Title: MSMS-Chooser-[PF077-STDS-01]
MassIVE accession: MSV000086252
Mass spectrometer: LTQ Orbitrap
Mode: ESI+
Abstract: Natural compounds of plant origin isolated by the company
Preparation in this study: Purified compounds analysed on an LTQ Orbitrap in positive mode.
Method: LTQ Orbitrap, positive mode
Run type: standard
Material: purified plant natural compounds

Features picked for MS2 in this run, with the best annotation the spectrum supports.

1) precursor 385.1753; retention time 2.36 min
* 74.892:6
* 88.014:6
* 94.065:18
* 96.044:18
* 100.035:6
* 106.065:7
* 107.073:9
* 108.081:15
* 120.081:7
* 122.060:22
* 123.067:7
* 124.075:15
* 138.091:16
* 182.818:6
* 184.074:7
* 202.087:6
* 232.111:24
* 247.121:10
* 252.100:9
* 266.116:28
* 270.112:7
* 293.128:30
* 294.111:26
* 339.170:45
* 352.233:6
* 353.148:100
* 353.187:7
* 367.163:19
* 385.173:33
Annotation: Likely formula C21H24N2O5 ([M+H]+, ion C21H25N2O5+). Estimated probability 0.95.
Peak assignments: 94.065 = C6H8N+; 96.044 = C5H6NO+; 106.065 = C7H8N+; 108.081 = C7H10N+; 120.081 = C8H10N+; 122.060 = C7H8NO+; 124.075 = C7H10NO+; 138.091 = C8H12NO+; 184.074 = C12H10NO+; 202.087 = C12H12NO2+ (C9H13NO3 lost); 232.111 = C17H14N+ (C4H11NO5 lost); 247.121 = C17H15N2+ (C4H10O5 lost); 252.100 = C16H14NO2+ (C5H11NO3 lost); 266.116 = C17H16NO2+ (C4H9NO3 lost); 270.112 = C16H16NO3+ (C5H9NO2 lost); 293.128 = C18H17N2O2+ (C3H8O3 lost); 294.111 = C18H16NO3+ (C3H9NO2 lost); 339.170 = C20H23N2O3+ (CH2O2 lost); 353.148 = C20H21N2O4+ (CH4O lost); 367.163 = C21H23N2O4+ (H2O lost); 385.173 = C21H25N2O5+ (precursor)

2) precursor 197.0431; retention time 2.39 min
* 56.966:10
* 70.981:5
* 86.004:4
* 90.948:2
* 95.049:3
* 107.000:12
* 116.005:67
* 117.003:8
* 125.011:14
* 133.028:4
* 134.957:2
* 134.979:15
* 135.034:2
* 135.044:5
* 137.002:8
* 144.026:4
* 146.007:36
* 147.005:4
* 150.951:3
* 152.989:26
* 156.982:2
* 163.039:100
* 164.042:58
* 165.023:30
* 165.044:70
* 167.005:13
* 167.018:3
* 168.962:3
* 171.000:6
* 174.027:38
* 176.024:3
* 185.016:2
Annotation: No annotation.

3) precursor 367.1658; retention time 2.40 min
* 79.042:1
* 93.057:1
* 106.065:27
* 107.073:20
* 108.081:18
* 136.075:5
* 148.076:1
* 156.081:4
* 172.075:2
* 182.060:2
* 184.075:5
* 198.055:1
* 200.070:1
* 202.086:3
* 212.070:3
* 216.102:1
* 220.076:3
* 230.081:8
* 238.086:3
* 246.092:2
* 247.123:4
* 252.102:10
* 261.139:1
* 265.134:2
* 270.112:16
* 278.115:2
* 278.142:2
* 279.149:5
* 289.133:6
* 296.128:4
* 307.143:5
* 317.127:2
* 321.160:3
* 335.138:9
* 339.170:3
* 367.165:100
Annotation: Ion formula C21H23N2O4+; adduct and structure open. Class: Corynanthean-type alkaloids. Estimated probability 1.00.
Peak assignments: 106.065 = C7H8N+; 108.081 = C7H10N+; 136.075 = C8H10NO+; 148.076 = C9H10NO+; 156.081 = C11H10N+; 172.075 = C11H10NO+ (C10H13NO3 lost); 182.060 = C12H8NO+ (C9H15NO3 lost); 184.075 = C12H10NO+ (C9H13NO3 lost); 198.055 = C12H8NO2+ (C9H15NO2 lost); 200.070 = C12H10NO2+ (C9H13NO2 lost); 202.086 = C12H12NO2+ (C9H11NO2 lost); 212.070 = C13H10NO2+ (C8H13NO2 lost); 216.102 = C13H14NO2+ (C8H9NO2 lost); 220.076 = C15H10NO+ (C6H13NO3 lost); 230.081 = C13H12NO3+ (C8H11NO lost); 238.086 = C15H12NO2+ (C6H11NO2 lost); 246.092 = C17H12NO+ (C4H11NO3 lost); 247.123 = C17H15N2+ (C4H8O4 lost); 252.102 = C16H14NO2+ (C5H9NO2 lost); 261.139 = C18H17N2+ (C3H6O4 lost); 265.134 = C17H17N2O+ (C4H6O3 lost); 270.112 = C16H16NO3+ (C5H7NO lost); 278.115 = C18H16NO2+ (C3H7NO2 lost); 279.149 = C18H19N2O+ (C3H4O3 lost); 289.133 = C19H17N2O+ (C2H6O3 lost); 296.128 = C18H18NO3+ (C3H5NO lost); 307.143 = C19H19N2O2+ (C2H4O2 lost); 317.127 = C20H17N2O2+ (CH6O2 lost); 321.160 = C20H21N2O2+ (CH2O2 lost); 335.138 = C20H19N2O3+ (CH4O lost); 339.170 = C20H23N2O3+ (CO lost); 367.165 = C21H23N2O4+ (precursor)

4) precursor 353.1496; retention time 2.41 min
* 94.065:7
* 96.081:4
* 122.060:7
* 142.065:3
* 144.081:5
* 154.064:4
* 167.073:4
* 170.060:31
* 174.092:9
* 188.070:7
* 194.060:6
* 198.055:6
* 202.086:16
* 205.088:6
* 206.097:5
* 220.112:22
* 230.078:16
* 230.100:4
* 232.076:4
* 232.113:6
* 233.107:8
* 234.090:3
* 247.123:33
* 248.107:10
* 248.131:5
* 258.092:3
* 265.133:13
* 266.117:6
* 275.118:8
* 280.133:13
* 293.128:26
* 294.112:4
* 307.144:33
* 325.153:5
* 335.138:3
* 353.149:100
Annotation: Ion formula C20H21N2O4+; adduct and structure open. Estimated probability 0.99.
Peak assignments: 94.065 = C6H8N+; 96.081 = C6H10N+; 122.060 = C7H8NO+; 142.065 = C10H8N+; 144.081 = C10H10N+; 154.064 = C11H8N+ (C9H13NO4 lost); 170.060 = C11H8NO+ (C9H13NO3 lost); 174.092 = C11H12NO+ (C9H9NO3 lost); 188.070 = C11H10NO2+ (C9H11NO2 lost); 194.060 = C13H8NO+ (C7H13NO3 lost); 198.055 = C12H8NO2+ (C8H13NO2 lost); 202.086 = C12H12NO2+ (C8H9NO2 lost); 206.097 = C15H12N+ (C5H9NO4 lost); 220.112 = C16H14N+ (C4H7NO4 lost); 232.076 = C16H10NO+ (C4H11NO3 lost); 232.113 = C17H14N+ (C3H7NO4 lost); 233.107 = C16H13N2+ (C4H8O4 lost); 234.090 = C16H12NO+ (C4H9NO3 lost); 247.123 = C17H15N2+ (C3H6O4 lost); 248.107 = C17H14NO+ (C3H7NO3 lost); 258.092 = C18H12NO+ (C2H9NO3 lost); 265.133 = C17H17N2O+ (C3H4O3 lost); 266.117 = C17H16NO2+ (C3H5NO2 lost); 275.118 = C18H15N2O+ (C2H6O3 lost); 280.133 = C18H18NO2+ (C2H3NO2 lost); 293.128 = C18H17N2O2+ (C2H4O2 lost); 294.112 = C18H16NO3+ (C2H5NO lost); 307.144 = C19H19N2O2+ (CH2O2 lost); 325.153 = C19H21N2O3+ (CO lost); 335.138 = C20H19N2O3+ (H2O lost); 353.149 = C20H21N2O4+ (precursor)

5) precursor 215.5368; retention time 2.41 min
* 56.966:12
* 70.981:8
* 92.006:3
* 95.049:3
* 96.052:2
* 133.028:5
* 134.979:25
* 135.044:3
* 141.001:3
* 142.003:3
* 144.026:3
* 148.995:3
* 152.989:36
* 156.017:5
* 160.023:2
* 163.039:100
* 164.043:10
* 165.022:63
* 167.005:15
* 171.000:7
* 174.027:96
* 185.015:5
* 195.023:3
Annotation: No annotation.

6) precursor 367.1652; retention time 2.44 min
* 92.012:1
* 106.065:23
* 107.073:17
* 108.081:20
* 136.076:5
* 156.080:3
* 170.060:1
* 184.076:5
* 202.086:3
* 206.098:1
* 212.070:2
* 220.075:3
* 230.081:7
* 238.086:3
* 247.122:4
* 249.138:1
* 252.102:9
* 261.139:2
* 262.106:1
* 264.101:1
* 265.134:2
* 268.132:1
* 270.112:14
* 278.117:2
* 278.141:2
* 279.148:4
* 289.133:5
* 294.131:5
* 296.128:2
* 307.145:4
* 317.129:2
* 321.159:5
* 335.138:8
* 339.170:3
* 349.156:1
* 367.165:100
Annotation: Likely formula C21H22N2O4 ([M+H]+, ion C21H23N2O4+). Class: Corynanthean-type alkaloids. Estimated probability 0.98.
Peak assignments: 106.065 = C7H8N+; 108.081 = C7H10N+; 136.076 = C8H10NO+; 156.080 = C11H10N+; 170.060 = C11H8NO+ (C10H15NO3 lost); 184.076 = C12H10NO+ (C9H13NO3 lost); 202.086 = C12H12NO2+ (C9H11NO2 lost); 206.098 = C15H12N+ (C6H11NO4 lost); 212.070 = C13H10NO2+ (C8H13NO2 lost); 220.075 = C15H10NO+ (C6H13NO3 lost); 230.081 = C13H12NO3+ (C8H11NO lost); 238.086 = C15H12NO2+ (C6H11NO2 lost); 247.122 = C17H15N2+ (C4H8O4 lost); 249.138 = C17H17N2+ (C4H6O4 lost); 252.102 = C16H14NO2+ (C5H9NO2 lost); 261.139 = C18H17N2+ (C3H6O4 lost); 262.106 = C14H16NO4+ (C7H7N lost); 264.101 = C17H14NO2+ (C4H9NO2 lost); 265.134 = C17H17N2O+ (C4H6O3 lost); 268.132 = C17H18NO2+ (C4H5NO2 lost); 270.112 = C16H16NO3+ (C5H7NO lost); 278.117 = C18H16NO2+ (C3H7NO2 lost); 279.148 = C18H19N2O+ (C3H4O3 lost); 289.133 = C19H17N2O+ (C2H6O3 lost); 296.128 = C18H18NO3+ (C3H5NO lost); 307.145 = C19H19N2O2+ (C2H4O2 lost); 317.129 = C20H17N2O2+ (CH6O2 lost); 321.159 = C20H21N2O2+ (CH2O2 lost); 335.138 = C20H19N2O3+ (CH4O lost); 339.170 = C20H23N2O3+ (CO lost); 349.156 = C21H21N2O3+ (H2O lost); 367.165 = C21H23N2O4+ (precursor)
Candidates for C21H22N2O4 [M+H]+, with the chance of each: picralinal, CC=C1CN2C3CC45c6ccccc6NC4(O3)C2CC1C5(C=O)C(=O)OC (0.11); not listed (0.89)

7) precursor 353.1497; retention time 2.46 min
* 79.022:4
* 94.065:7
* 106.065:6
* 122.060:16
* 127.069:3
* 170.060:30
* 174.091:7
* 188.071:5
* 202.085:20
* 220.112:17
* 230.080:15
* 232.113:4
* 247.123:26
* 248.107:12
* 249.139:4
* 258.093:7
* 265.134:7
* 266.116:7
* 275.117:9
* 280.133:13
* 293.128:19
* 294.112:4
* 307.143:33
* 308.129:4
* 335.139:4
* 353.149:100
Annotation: Likely formula C20H20N2O4 ([M+H]+, ion C20H21N2O4+). Estimated probability 0.97.
Peak assignments: 94.065 = C6H8N+; 106.065 = C7H8N+; 122.060 = C7H8NO+; 170.060 = C11H8NO+ (C9H13NO3 lost); 174.091 = C11H12NO+ (C9H9NO3 lost); 188.071 = C11H10NO2+ (C9H11NO2 lost); 202.085 = C12H12NO2+ (C8H9NO2 lost); 220.112 = C16H14N+ (C4H7NO4 lost); 230.080 = C13H12NO3+ (C7H9NO lost); 232.113 = C17H14N+ (C3H7NO4 lost); 247.123 = C17H15N2+ (C3H6O4 lost); 248.107 = C17H14NO+ (C3H7NO3 lost); 249.139 = C17H17N2+ (C3H4O4 lost); 258.093 = C18H12NO+ (C2H9NO3 lost); 265.134 = C17H17N2O+ (C3H4O3 lost); 266.116 = C17H16NO2+ (C3H5NO2 lost); 275.117 = C18H15N2O+ (C2H6O3 lost); 280.133 = C18H18NO2+ (C2H3NO2 lost); 293.128 = C18H17N2O2+ (C2H4O2 lost); 294.112 = C18H16NO3+ (C2H5NO lost); 307.143 = C19H19N2O2+ (CH2O2 lost); 308.129 = C19H18NO3+ (CH3NO lost); 335.139 = C20H19N2O3+ (H2O lost); 353.149 = C20H21N2O4+ (precursor)

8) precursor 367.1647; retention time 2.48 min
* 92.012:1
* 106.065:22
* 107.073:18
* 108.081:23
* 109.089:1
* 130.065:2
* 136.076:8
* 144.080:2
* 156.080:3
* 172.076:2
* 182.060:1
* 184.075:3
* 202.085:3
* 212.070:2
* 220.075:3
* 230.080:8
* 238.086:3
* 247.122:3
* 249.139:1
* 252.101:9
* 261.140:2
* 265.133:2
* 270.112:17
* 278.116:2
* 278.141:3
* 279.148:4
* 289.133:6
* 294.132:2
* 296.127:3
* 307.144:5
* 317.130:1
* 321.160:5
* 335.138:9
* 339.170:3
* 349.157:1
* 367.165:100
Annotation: Ion formula C21H23N2O4+; adduct and structure open. Class: Corynanthean-type alkaloids. Estimated probability 1.00.
Peak assignments: 106.065 = C7H8N+; 108.081 = C7H10N+; 130.065 = C9H8N+; 136.076 = C8H10NO+; 144.080 = C10H10N+; 156.080 = C11H10N+; 172.076 = C11H10NO+ (C10H13NO3 lost); 182.060 = C12H8NO+ (C9H15NO3 lost); 184.075 = C12H10NO+ (C9H13NO3 lost); 202.085 = C12H12NO2+ (C9H11NO2 lost); 212.070 = C13H10NO2+ (C8H13NO2 lost); 220.075 = C15H10NO+ (C6H13NO3 lost); 230.080 = C13H12NO3+ (C8H11NO lost); 238.086 = C15H12NO2+ (C6H11NO2 lost); 247.122 = C17H15N2+ (C4H8O4 lost); 249.139 = C17H17N2+ (C4H6O4 lost); 252.101 = C16H14NO2+ (C5H9NO2 lost); 261.140 = C18H17N2+ (C3H6O4 lost); 265.133 = C17H17N2O+ (C4H6O3 lost); 270.112 = C16H16NO3+ (C5H7NO lost); 278.116 = C18H16NO2+ (C3H7NO2 lost); 279.148 = C18H19N2O+ (C3H4O3 lost); 289.133 = C19H17N2O+ (C2H6O3 lost); 296.127 = C18H18NO3+ (C3H5NO lost); 307.144 = C19H19N2O2+ (C2H4O2 lost); 317.130 = C20H17N2O2+ (CH6O2 lost); 321.160 = C20H21N2O2+ (CH2O2 lost); 335.138 = C20H19N2O3+ (CH4O lost); 339.170 = C20H23N2O3+ (CO lost); 349.157 = C21H21N2O3+ (H2O lost); 367.165 = C21H23N2O4+ (precursor)

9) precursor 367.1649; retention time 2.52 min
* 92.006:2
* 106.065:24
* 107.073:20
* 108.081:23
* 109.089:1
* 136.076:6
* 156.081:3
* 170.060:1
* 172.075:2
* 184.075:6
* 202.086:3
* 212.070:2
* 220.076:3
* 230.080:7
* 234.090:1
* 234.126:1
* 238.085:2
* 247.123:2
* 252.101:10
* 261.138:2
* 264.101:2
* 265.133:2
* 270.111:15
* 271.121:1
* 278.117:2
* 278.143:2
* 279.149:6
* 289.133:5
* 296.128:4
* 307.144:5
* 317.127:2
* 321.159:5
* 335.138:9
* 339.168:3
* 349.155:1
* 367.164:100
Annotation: Ion formula C21H23N2O4+; adduct and structure open. Class: Corynanthean-type alkaloids. Estimated probability 1.00.
Peak assignments: 106.065 = C7H8N+; 108.081 = C7H10N+; 136.076 = C8H10NO+; 156.081 = C11H10N+; 170.060 = C11H8NO+ (C10H15NO3 lost); 172.075 = C11H10NO+ (C10H13NO3 lost); 184.075 = C12H10NO+ (C9H13NO3 lost); 202.086 = C12H12NO2+ (C9H11NO2 lost); 212.070 = C13H10NO2+ (C8H13NO2 lost); 220.076 = C15H10NO+ (C6H13NO3 lost); 230.080 = C13H12NO3+ (C8H11NO lost); 234.090 = C16H12NO+ (C5H11NO3 lost); 238.085 = C15H12NO2+ (C6H11NO2 lost); 247.123 = C17H15N2+ (C4H8O4 lost); 252.101 = C16H14NO2+ (C5H9NO2 lost); 261.138 = C18H17N2+ (C3H6O4 lost); 264.101 = C17H14NO2+ (C4H9NO2 lost); 265.133 = C17H17N2O+ (C4H6O3 lost); 270.111 = C16H16NO3+ (C5H7NO lost); 271.121 = C19H15N2+ (C2H8O4 lost); 278.117 = C18H16NO2+ (C3H7NO2 lost); 279.149 = C18H19N2O+ (C3H4O3 lost); 289.133 = C19H17N2O+ (C2H6O3 lost); 296.128 = C18H18NO3+ (C3H5NO lost); 307.144 = C19H19N2O2+ (C2H4O2 lost); 317.127 = C20H17N2O2+ (CH6O2 lost); 321.159 = C20H21N2O2+ (CH2O2 lost); 335.138 = C20H19N2O3+ (CH4O lost); 339.168 = C20H23N2O3+ (CO lost); 349.155 = C21H21N2O3+ (H2O lost); 367.164 = C21H23N2O4+ (precursor)

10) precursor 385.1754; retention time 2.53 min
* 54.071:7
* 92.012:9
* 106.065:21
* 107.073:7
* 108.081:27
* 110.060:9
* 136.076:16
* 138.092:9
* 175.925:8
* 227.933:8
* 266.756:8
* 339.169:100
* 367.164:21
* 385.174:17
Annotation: Ion formula C21H25N2O5+; adduct and structure open. Estimated probability 0.97.
Peak assignments: 106.065 = C7H8N+; 108.081 = C7H10N+; 110.060 = C6H8NO+; 136.076 = C8H10NO+; 138.092 = C8H12NO+; 339.169 = C20H23N2O3+ (CH2O2 lost); 367.164 = C21H23N2O4+ (H2O lost); 385.174 = C21H25N2O5+ (precursor)

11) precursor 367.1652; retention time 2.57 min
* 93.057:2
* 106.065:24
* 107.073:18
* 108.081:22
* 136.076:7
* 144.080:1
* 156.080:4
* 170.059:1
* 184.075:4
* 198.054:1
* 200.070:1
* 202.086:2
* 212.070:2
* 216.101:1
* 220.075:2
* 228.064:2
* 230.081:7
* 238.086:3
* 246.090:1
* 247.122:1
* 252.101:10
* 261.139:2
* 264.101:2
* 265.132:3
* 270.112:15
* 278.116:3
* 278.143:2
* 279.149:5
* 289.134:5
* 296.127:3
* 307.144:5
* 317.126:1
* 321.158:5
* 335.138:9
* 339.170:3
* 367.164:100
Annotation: Ion formula C21H23N2O4+; adduct and structure open. Class: Corynanthean-type alkaloids. Estimated probability 1.00.
Peak assignments: 106.065 = C7H8N+; 108.081 = C7H10N+; 136.076 = C8H10NO+; 144.080 = C10H10N+; 156.080 = C11H10N+; 170.059 = C11H8NO+ (C10H15NO3 lost); 184.075 = C12H10NO+ (C9H13NO3 lost); 198.054 = C12H8NO2+ (C9H15NO2 lost); 200.070 = C12H10NO2+ (C9H13NO2 lost); 202.086 = C12H12NO2+ (C9H11NO2 lost); 212.070 = C13H10NO2+ (C8H13NO2 lost); 216.101 = C13H14NO2+ (C8H9NO2 lost); 220.075 = C15H10NO+ (C6H13NO3 lost); 228.064 = C13H10NO3+ (C8H13NO lost); 230.081 = C13H12NO3+ (C8H11NO lost); 238.086 = C15H12NO2+ (C6H11NO2 lost); 246.090 = C17H12NO+ (C4H11NO3 lost); 247.122 = C17H15N2+ (C4H8O4 lost); 252.101 = C16H14NO2+ (C5H9NO2 lost); 261.139 = C18H17N2+ (C3H6O4 lost); 264.101 = C17H14NO2+ (C4H9NO2 lost); 265.132 = C17H17N2O+ (C4H6O3 lost); 270.112 = C16H16NO3+ (C5H7NO lost); 278.116 = C18H16NO2+ (C3H7NO2 lost); 279.149 = C18H19N2O+ (C3H4O3 lost); 289.134 = C19H17N2O+ (C2H6O3 lost); 296.127 = C18H18NO3+ (C3H5NO lost); 307.144 = C19H19N2O2+ (C2H4O2 lost); 317.126 = C20H17N2O2+ (CH6O2 lost); 321.158 = C20H21N2O2+ (CH2O2 lost); 335.138 = C20H19N2O3+ (CH4O lost); 339.170 = C20H23N2O3+ (CO lost); 367.164 = C21H23N2O4+ (precursor)

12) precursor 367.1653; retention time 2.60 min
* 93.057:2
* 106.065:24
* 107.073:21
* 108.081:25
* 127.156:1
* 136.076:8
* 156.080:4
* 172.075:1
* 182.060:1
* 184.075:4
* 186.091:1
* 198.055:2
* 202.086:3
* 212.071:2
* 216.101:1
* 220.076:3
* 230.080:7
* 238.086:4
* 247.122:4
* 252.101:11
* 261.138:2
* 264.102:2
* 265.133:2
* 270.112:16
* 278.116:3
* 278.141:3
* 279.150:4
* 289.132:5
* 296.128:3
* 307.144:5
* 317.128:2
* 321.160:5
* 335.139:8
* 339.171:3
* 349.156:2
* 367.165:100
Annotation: Ion formula C21H23N2O4+; adduct and structure open. Class: Corynanthean-type alkaloids. Estimated probability 1.00.
Peak assignments: 106.065 = C7H8N+; 108.081 = C7H10N+; 136.076 = C8H10NO+; 156.080 = C11H10N+; 172.075 = C11H10NO+ (C10H13NO3 lost); 182.060 = C12H8NO+ (C9H15NO3 lost); 184.075 = C12H10NO+ (C9H13NO3 lost); 186.091 = C12H12NO+ (C9H11NO3 lost); 198.055 = C12H8NO2+ (C9H15NO2 lost); 202.086 = C12H12NO2+ (C9H11NO2 lost); 212.071 = C13H10NO2+ (C8H13NO2 lost); 216.101 = C13H14NO2+ (C8H9NO2 lost); 220.076 = C15H10NO+ (C6H13NO3 lost); 230.080 = C13H12NO3+ (C8H11NO lost); 238.086 = C15H12NO2+ (C6H11NO2 lost); 247.122 = C17H15N2+ (C4H8O4 lost); 252.101 = C16H14NO2+ (C5H9NO2 lost); 261.138 = C18H17N2+ (C3H6O4 lost); 264.102 = C17H14NO2+ (C4H9NO2 lost); 265.133 = C17H17N2O+ (C4H6O3 lost); 270.112 = C16H16NO3+ (C5H7NO lost); 278.116 = C18H16NO2+ (C3H7NO2 lost); 279.150 = C18H19N2O+ (C3H4O3 lost); 289.132 = C19H17N2O+ (C2H6O3 lost); 296.128 = C18H18NO3+ (C3H5NO lost); 307.144 = C19H19N2O2+ (C2H4O2 lost); 317.128 = C20H17N2O2+ (CH6O2 lost); 321.160 = C20H21N2O2+ (CH2O2 lost); 335.139 = C20H19N2O3+ (CH4O lost); 339.171 = C20H23N2O3+ (CO lost); 349.156 = C21H21N2O3+ (H2O lost); 367.165 = C21H23N2O4+ (precursor)

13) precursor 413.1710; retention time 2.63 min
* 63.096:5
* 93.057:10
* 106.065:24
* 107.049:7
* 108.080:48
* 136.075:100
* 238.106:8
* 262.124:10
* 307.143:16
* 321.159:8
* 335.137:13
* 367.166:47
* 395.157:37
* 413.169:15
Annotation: Likely formula C22H24N2O6 ([M+H]+, ion C22H25N2O6+). Estimated probability 0.91.
Peak assignments: 106.065 = C7H8N+; 107.049 = C7H7O+; 108.080 = C7H10N+; 136.075 = C8H10NO+; 238.106 = C12H16NO4+ (C10H9NO2 lost); 262.124 = C18H16NO+ (C4H9NO5 lost); 307.143 = C19H19N2O2+ (C3H6O4 lost); 321.159 = C20H21N2O2+ (C2H4O4 lost); 367.166 = C21H23N2O4+ (CH2O2 lost); 395.157 = C22H23N2O5+ (H2O lost); 413.169 = C22H25N2O6+ (precursor)

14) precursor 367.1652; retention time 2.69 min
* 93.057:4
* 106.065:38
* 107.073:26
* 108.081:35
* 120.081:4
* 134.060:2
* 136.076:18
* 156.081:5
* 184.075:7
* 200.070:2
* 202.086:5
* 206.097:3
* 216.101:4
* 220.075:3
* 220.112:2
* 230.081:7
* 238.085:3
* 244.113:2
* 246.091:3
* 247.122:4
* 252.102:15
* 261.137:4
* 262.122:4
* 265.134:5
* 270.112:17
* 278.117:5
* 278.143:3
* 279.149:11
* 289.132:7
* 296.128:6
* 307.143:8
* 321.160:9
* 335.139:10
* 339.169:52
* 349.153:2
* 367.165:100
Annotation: Ion formula C21H23N2O4+; adduct and structure open. Class: Corynanthean-type alkaloids. Estimated probability 1.00.
Peak assignments: 106.065 = C7H8N+; 108.081 = C7H10N+; 120.081 = C8H10N+; 134.060 = C8H8NO+; 136.076 = C8H10NO+; 156.081 = C11H10N+; 184.075 = C12H10NO+ (C9H13NO3 lost); 200.070 = C12H10NO2+ (C9H13NO2 lost); 202.086 = C12H12NO2+ (C9H11NO2 lost); 206.097 = C15H12N+ (C6H11NO4 lost); 216.101 = C13H14NO2+ (C8H9NO2 lost); 220.075 = C15H10NO+ (C6H13NO3 lost); 220.112 = C16H14N+ (C5H9NO4 lost); 230.081 = C13H12NO3+ (C8H11NO lost); 238.085 = C15H12NO2+ (C6H11NO2 lost); 246.091 = C17H12NO+ (C4H11NO3 lost); 247.122 = C17H15N2+ (C4H8O4 lost); 252.102 = C16H14NO2+ (C5H9NO2 lost); 261.137 = C18H17N2+ (C3H6O4 lost); 262.122 = C18H16NO+ (C3H7NO3 lost); 265.134 = C17H17N2O+ (C4H6O3 lost); 270.112 = C16H16NO3+ (C5H7NO lost); 278.117 = C18H16NO2+ (C3H7NO2 lost); 279.149 = C18H19N2O+ (C3H4O3 lost); 289.132 = C19H17N2O+ (C2H6O3 lost); 296.128 = C18H18NO3+ (C3H5NO lost); 307.143 = C19H19N2O2+ (C2H4O2 lost); 321.160 = C20H21N2O2+ (CH2O2 lost); 335.139 = C20H19N2O3+ (CH4O lost); 339.169 = C20H23N2O3+ (CO lost); 349.153 = C21H21N2O3+ (H2O lost); 367.165 = C21H23N2O4+ (precursor)

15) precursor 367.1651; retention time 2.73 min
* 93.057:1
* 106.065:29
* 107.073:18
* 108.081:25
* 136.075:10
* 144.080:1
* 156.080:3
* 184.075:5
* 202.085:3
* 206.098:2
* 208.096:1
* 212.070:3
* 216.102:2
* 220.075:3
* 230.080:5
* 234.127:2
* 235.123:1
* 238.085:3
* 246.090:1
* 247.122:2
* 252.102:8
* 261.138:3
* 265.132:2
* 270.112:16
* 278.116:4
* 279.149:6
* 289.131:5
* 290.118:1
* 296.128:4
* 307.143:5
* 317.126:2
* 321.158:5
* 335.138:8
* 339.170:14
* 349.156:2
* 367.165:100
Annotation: Likely formula C21H22N2O4 ([M+H]+, ion C21H23N2O4+). Class: Corynanthean-type alkaloids. Estimated probability 0.98.
Peak assignments: 106.065 = C7H8N+; 108.081 = C7H10N+; 136.075 = C8H10NO+; 144.080 = C10H10N+; 156.080 = C11H10N+; 184.075 = C12H10NO+ (C9H13NO3 lost); 202.085 = C12H12NO2+ (C9H11NO2 lost); 206.098 = C15H12N+ (C6H11NO4 lost); 208.096 = C11H14NO3+ (C10H9NO lost); 212.070 = C13H10NO2+ (C8H13NO2 lost); 216.102 = C13H14NO2+ (C8H9NO2 lost); 220.075 = C15H10NO+ (C6H13NO3 lost); 230.080 = C13H12NO3+ (C8H11NO lost); 234.127 = C17H16N+ (C4H7NO4 lost); 235.123 = C16H15N2+ (C5H8O4 lost); 238.085 = C15H12NO2+ (C6H11NO2 lost); 246.090 = C17H12NO+ (C4H11NO3 lost); 247.122 = C17H15N2+ (C4H8O4 lost); 252.102 = C16H14NO2+ (C5H9NO2 lost); 261.138 = C18H17N2+ (C3H6O4 lost); 265.132 = C17H17N2O+ (C4H6O3 lost); 270.112 = C16H16NO3+ (C5H7NO lost); 278.116 = C18H16NO2+ (C3H7NO2 lost); 279.149 = C18H19N2O+ (C3H4O3 lost); 289.131 = C19H17N2O+ (C2H6O3 lost); 290.118 = C19H16NO2+ (C2H7NO2 lost); 296.128 = C18H18NO3+ (C3H5NO lost); 307.143 = C19H19N2O2+ (C2H4O2 lost); 317.126 = C20H17N2O2+ (CH6O2 lost); 321.158 = C20H21N2O2+ (CH2O2 lost); 335.138 = C20H19N2O3+ (CH4O lost); 339.170 = C20H23N2O3+ (CO lost); 349.156 = C21H21N2O3+ (H2O lost); 367.165 = C21H23N2O4+ (precursor)
Candidates for C21H22N2O4 [M+H]+, with the chance of each: picralinal, CC=C1CN2C3CC45c6ccccc6NC4(O3)C2CC1C5(C=O)C(=O)OC (0.11); not listed (0.89)

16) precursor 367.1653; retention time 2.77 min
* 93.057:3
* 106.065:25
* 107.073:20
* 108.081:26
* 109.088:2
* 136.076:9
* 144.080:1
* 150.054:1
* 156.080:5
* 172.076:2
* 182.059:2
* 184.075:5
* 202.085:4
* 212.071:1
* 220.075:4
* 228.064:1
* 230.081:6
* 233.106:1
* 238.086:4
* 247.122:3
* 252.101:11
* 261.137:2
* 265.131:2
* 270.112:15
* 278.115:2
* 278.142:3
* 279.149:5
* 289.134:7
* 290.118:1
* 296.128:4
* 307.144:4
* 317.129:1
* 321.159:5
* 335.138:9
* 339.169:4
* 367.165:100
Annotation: Ion formula C21H23N2O4+; adduct and structure open. Class: Corynanthean-type alkaloids. Estimated probability 1.00.
Peak assignments: 106.065 = C7H8N+; 108.081 = C7H10N+; 136.076 = C8H10NO+; 144.080 = C10H10N+; 150.054 = C8H8NO2+; 156.080 = C11H10N+; 172.076 = C11H10NO+ (C10H13NO3 lost); 182.059 = C12H8NO+ (C9H15NO3 lost); 184.075 = C12H10NO+ (C9H13NO3 lost); 202.085 = C12H12NO2+ (C9H11NO2 lost); 212.071 = C13H10NO2+ (C8H13NO2 lost); 220.075 = C15H10NO+ (C6H13NO3 lost); 228.064 = C13H10NO3+ (C8H13NO lost); 230.081 = C13H12NO3+ (C8H11NO lost); 233.106 = C16H13N2+ (C5H10O4 lost); 238.086 = C15H12NO2+ (C6H11NO2 lost); 247.122 = C17H15N2+ (C4H8O4 lost); 252.101 = C16H14NO2+ (C5H9NO2 lost); 261.137 = C18H17N2+ (C3H6O4 lost); 270.112 = C16H16NO3+ (C5H7NO lost); 278.115 = C18H16NO2+ (C3H7NO2 lost); 279.149 = C18H19N2O+ (C3H4O3 lost); 289.134 = C19H17N2O+ (C2H6O3 lost); 290.118 = C19H16NO2+ (C2H7NO2 lost); 296.128 = C18H18NO3+ (C3H5NO lost); 307.144 = C19H19N2O2+ (C2H4O2 lost); 317.129 = C20H17N2O2+ (CH6O2 lost); 321.159 = C20H21N2O2+ (CH2O2 lost); 335.138 = C20H19N2O3+ (CH4O lost); 339.169 = C20H23N2O3+ (CO lost); 367.165 = C21H23N2O4+ (precursor)

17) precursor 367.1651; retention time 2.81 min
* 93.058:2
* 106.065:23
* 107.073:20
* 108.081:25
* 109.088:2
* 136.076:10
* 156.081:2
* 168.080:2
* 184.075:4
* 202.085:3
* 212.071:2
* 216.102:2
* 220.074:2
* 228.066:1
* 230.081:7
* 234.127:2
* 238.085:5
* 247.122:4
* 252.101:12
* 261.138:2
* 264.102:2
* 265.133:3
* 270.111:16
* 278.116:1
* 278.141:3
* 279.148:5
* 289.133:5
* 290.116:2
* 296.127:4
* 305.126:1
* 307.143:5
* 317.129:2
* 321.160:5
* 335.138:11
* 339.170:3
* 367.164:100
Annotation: Ion formula C21H23N2O4+; adduct and structure open. Class: Corynanthean-type alkaloids. Estimated probability 1.00.
Peak assignments: 106.065 = C7H8N+; 108.081 = C7H10N+; 136.076 = C8H10NO+; 156.081 = C11H10N+; 168.080 = C12H10N+ (C9H13NO4 lost); 184.075 = C12H10NO+ (C9H13NO3 lost); 202.085 = C12H12NO2+ (C9H11NO2 lost); 212.071 = C13H10NO2+ (C8H13NO2 lost); 216.102 = C13H14NO2+ (C8H9NO2 lost); 220.074 = C15H10NO+ (C6H13NO3 lost); 228.066 = C13H10NO3+ (C8H13NO lost); 230.081 = C13H12NO3+ (C8H11NO lost); 234.127 = C17H16N+ (C4H7NO4 lost); 238.085 = C15H12NO2+ (C6H11NO2 lost); 247.122 = C17H15N2+ (C4H8O4 lost); 252.101 = C16H14NO2+ (C5H9NO2 lost); 261.138 = C18H17N2+ (C3H6O4 lost); 264.102 = C17H14NO2+ (C4H9NO2 lost); 265.133 = C17H17N2O+ (C4H6O3 lost); 270.111 = C16H16NO3+ (C5H7NO lost); 278.116 = C18H16NO2+ (C3H7NO2 lost); 279.148 = C18H19N2O+ (C3H4O3 lost); 289.133 = C19H17N2O+ (C2H6O3 lost); 290.116 = C19H16NO2+ (C2H7NO2 lost); 296.127 = C18H18NO3+ (C3H5NO lost); 305.126 = C19H17N2O2+ (C2H6O2 lost); 307.143 = C19H19N2O2+ (C2H4O2 lost); 317.129 = C20H17N2O2+ (CH6O2 lost); 321.160 = C20H21N2O2+ (CH2O2 lost); 335.138 = C20H19N2O3+ (CH4O lost); 339.170 = C20H23N2O3+ (CO lost); 367.164 = C21H23N2O4+ (precursor)

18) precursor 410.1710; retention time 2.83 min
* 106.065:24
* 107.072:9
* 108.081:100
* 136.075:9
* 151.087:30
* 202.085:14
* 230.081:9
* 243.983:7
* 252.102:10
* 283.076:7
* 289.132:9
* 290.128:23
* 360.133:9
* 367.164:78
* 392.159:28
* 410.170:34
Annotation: Likely formula C22H23N3O5 ([M+H]+, ion C22H24N3O5+). Estimated probability 0.94.
Peak assignments: 106.065 = C7H8N+; 108.081 = C7H10N+; 136.075 = C8H10NO+; 151.087 = C8H11N2O+; 202.085 = C12H12NO2+; 230.081 = C13H12NO3+ (C9H12N2O2 lost); 252.102 = C16H14NO2+ (C6H10N2O3 lost); 283.076 = C20H11O2+ (C2H13N3O3 lost); 289.132 = C19H17N2O+ (C3H7NO4 lost); 290.128 = C18H16N3O+ (C4H8O4 lost); 360.133 = C21H18N3O3+ (CH6O2 lost); 367.164 = C21H23N2O4+ (HNCO lost); 392.159 = C22H22N3O4+ (H2O lost); 410.170 = C22H24N3O5+ (precursor)
